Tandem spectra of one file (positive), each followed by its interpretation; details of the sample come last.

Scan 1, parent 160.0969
	101.060 : 1000 C5H9O2+
	160.097 : 680 C7H14NO3+ precursor
	86.061 : 408 C4H8NO+
	84.045 : 385 C4H6NO+
	98.060 : 351 C5H8NO+
	118.050 : 275 C4H8NO3+
	83.050 : 236 C5H7O+
	100.076 : 226 C5H10NO+
	82.066 : 191 C5H8N+
	110.060 : 180 C6H8NO+
	87.045 : 173 C4H7O2+
	128.071 : 161 C6H10NO2+
	100.040 : 159 C4H6NO2+
	142.086 : 158 C7H12NO2+
	88.040 : 151 C3H6NO2+
	114.092 : 135 C6H12NO+
	102.055 : 130 C4H8NO2+
	142.050 : 114
Annotation: The ion is C7H14NO3+. It comes off at 37 s.

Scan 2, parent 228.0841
	228.084 : 1000 C8H15NNaO5+ precursor
	210.074 : 137 C8H13NNaO4+
	210.113 : 22
	85.029 : 21 C4H5O2+
	210.148 : 20
	150.091 : 20
	168.066 : 17 C8H10NO3+
	136.075 : 16 C8H10NO+
	124.076 : 15 C7H10NO+
	182.081 : 15
	168.102 : 14
	97.029 : 13 C5H5O2+
	192.065 : 13
	111.044 : 13 C6H7O2+
	210.186 : 12
	187.058 : 12 C6H12NaO5+
	125.060 : 12 C7H9O2+
	126.056 : 11 C6H8NO2+
Annotation: Likely formula C8H15NO5 ([M+Na]+, ion C8H15NNaO5+). It comes off at 43 s.

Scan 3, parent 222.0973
	138.055 : 1000 C7H8NO2+
	126.055 : 733 C6H8NO2+
	144.066 : 461 C6H10NO3+
	168.065 : 326 C8H10NO3+
	84.045 : 305 C4H6NO+
	186.076 : 278 C8H12NO4+
	97.029 : 275 C5H5O2+
	204.086 : 245
	111.044 : 212 C6H7O2+
	204.102 : 212
	98.061 : 183 C5H8NO+
	176.106 : 138
	127.039 : 131 C6H7O3+
	96.045 : 125 C5H6NO+
	99.045 : 123 C5H7O2+
	83.049 : 113 C5H7O+
	162.076 : 108 C6H12NO4+
	88.076 : 102 C4H10NO+
Annotation: Likely formula C8H15NO6 ([M+H]+, ion C8H16NO6+). It comes off at 46 s.

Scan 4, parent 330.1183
	295.083 : 1000 C14H15O7+
	313.093 : 927 C14H17O8+
	249.075 : 791
	312.109 : 562 C14H18NO7+
	295.120 : 496
	267.088 : 347 C13H15O6+
	313.128 : 326
	277.072 : 297 C14H13O6+
	203.071 : 296 C12H11O3+
	231.066 : 296 C13H11O4+
	221.081 : 272 C12H13O4+
	149.060 : 262 C9H9O2+
	249.111 : 252
	284.113 : 244 C13H18NO6+
	98.060 : 241
	205.086 : 241 C12H13O3+
	266.102 : 236 C13H16NO5+
	231.102 : 233
Annotation: The ion is C14H20NO8+. It comes off at 97 s.

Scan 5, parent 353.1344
	353.134 : 1000 C16H21N2O7+ precursor
	335.124 : 901 C16H19N2O6+
	309.145 : 299 C15H21N2O5+
	307.129 : 268
	138.055 : 249 C7H8NO2+
	317.112 : 239
	336.110 : 233 C16H18NO7+
	289.115 : 222
	290.101 : 143
	318.099 : 136 C16H16NO6+
	291.134 : 123 C15H19N2O4+
	124.076 : 115 C7H10NO+
	293.112 : 114
	335.161 : 113
	292.117 : 112
	308.113 : 111 C15H18NO6+
	335.086 : 111
	246.112 : 108
Annotation: The ion is C16H21N2O7+. It comes off at 132 s.

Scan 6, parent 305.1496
	305.152 : 1000 C16H21N2O4+ precursor
	259.144 : 546 C15H19N2O2+
	287.138 : 71
	287.102 : 67
	261.124 : 36 C14H17N2O3+
	231.116 : 29
	273.124 : 28 C15H17N2O3+
	230.104 : 27
	200.107 : 25 C13H14NO+
	287.066 : 21
	105.070 : 21
	243.113 : 21
	270.105 : 18
	138.055 : 17
	229.097 : 17
	202.087 : 17
	241.133 : 16
	143.086 : 16
Annotation: The ion is C16H21N2O4+. It comes off at 156 s.

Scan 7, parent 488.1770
	453.139 : 1000 C21H25O11+
	435.124 : 934
	407.134 : 866 C20H23O9+
	389.122 : 736
	371.111 : 486
	417.110 : 462
	345.134 : 393 C19H21O6+
	361.129 : 383 C19H21O7+
	425.148 : 367
	343.117 : 352 C19H19O6+
	417.158 : 291
	301.108 : 288
	111.045 : 267 C6H7O2+
	393.118 : 257
	375.107 : 254
	327.123 : 253 C19H19O5+
	347.113 : 252 C18H19O7+
	325.106 : 245
Annotation: Likely formula C21H26O12 ([M+NH4]+, ion C21H30NO12+). It comes off at 211 s.

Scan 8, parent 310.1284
	310.129 : 1000 C15H20NO6+ precursor
	292.118 : 840 C15H18NO5+
	138.091 : 799 C8H12NO+
	246.112 : 399 C14H16NO3+
	264.122 : 353
	293.145 : 343
	292.154 : 284
	218.117 : 199 C13H16NO2+
	232.096 : 193
	275.129 : 190
	274.109 : 188 C15H16NO4+
	293.103 : 170 C15H17O6+
	250.107 : 168
	208.119 : 158
	278.103 : 150 C14H16NO5+
	248.128 : 138
	124.076 : 133 C7H10NO+
	204.101 : 118
Annotation: The ion is C15H20NO6+. It comes off at 247 s.

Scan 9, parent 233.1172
	233.117 : 1000 C14H17O3+ precursor
	215.107 : 539 C14H15O2+
	173.133 : 109
	173.096 : 94
	145.101 : 94
	159.117 : 87 C12H15+
	187.112 : 76 C13H15O+
	187.149 : 67
	215.139 : 63
	131.086 : 61 C10H11+
	119.086 : 57 C9H11+
	133.101 : 53 C10H13+
	191.143 : 51
	175.112 : 47 C12H15O+
	177.091 : 47 C11H13O2+
	205.122 : 47 C13H17O2+
	159.081 : 39 C11H11O+
	105.070 : 38 C8H9+
Annotation: The ion is C14H17O3+. It comes off at 520 s.

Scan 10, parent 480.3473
	480.349 : 1000 C31H46NO3+ precursor
	436.357 : 428 C30H46NO+
	81.070 : 158 C6H9+
	107.086 : 154 C8H11+
	109.102 : 141 C8H13+
	149.096 : 140 C10H13O+
	133.102 : 139 C10H13+
	145.102 : 129
	123.081 : 129 C8H11O+
	119.086 : 113 C9H11+
	105.070 : 113 C8H9+
	135.081 : 113 C9H11O+
	95.086 : 112 C7H11+
	121.102 : 109 C9H13+
	445.219 : 107
	157.102 : 99 C12H13+
	159.117 : 99 C12H15+
	95.050 : 96 C6H7O+
Annotation: Formula only (level 4): C31H45NO3, [M+H]+. It comes off at 562 s.

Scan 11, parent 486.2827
	486.285 : 1000 C26H41NNaO6+ precursor
	133.101 : 190 C10H13+
	119.086 : 174 C9H11+
	81.071 : 172 C6H9+
	95.086 : 169 C7H11+
	107.086 : 155 C8H11+
	105.070 : 150 C8H9+
	451.204 : 143
	121.101 : 142 C9H13+
	109.065 : 131 C7H9O+
	161.097 : 124 C11H13O+
	157.101 : 118 C12H13+
	95.050 : 115 C6H7O+
	145.102 : 115
	159.117 : 113 C12H15+
	149.096 : 109 C10H13O+
	123.081 : 108 C8H11O+
	131.086 : 105 C10H11+
Annotation: The ion is C26H41NNaO6+. Another ion of the same compound would help confirm this. It comes off at 572 s.

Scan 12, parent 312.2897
	312.290 : 1000 C19H38NO2+ precursor
	97.102 : 734 C7H13+
	209.154 : 714
	294.280 : 684 C19H36NO+
	167.180 : 652 C12H23+
	111.117 : 650 C8H15+
	95.086 : 596 C7H11+
	86.061 : 571
	253.216 : 486
	83.086 : 448 C6H11+
	81.071 : 433 C6H9+
	113.060 : 391 C6H9O2+
	109.102 : 272 C8H13+
	87.045 : 255 C4H7O2+
	107.086 : 251 C8H11+
	93.071 : 242 C7H9+
	133.102 : 232 C10H13+
	105.070 : 225 C8H9+
Annotation: The ion is C19H38NO2+. It comes off at 586 s.

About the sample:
Source given for the study: environmental samples
MS platform: Q Exactive
Preparation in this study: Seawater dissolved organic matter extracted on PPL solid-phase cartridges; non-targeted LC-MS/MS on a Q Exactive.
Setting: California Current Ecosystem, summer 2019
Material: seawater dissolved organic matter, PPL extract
Extract: PPL solid-phase extraction
Project: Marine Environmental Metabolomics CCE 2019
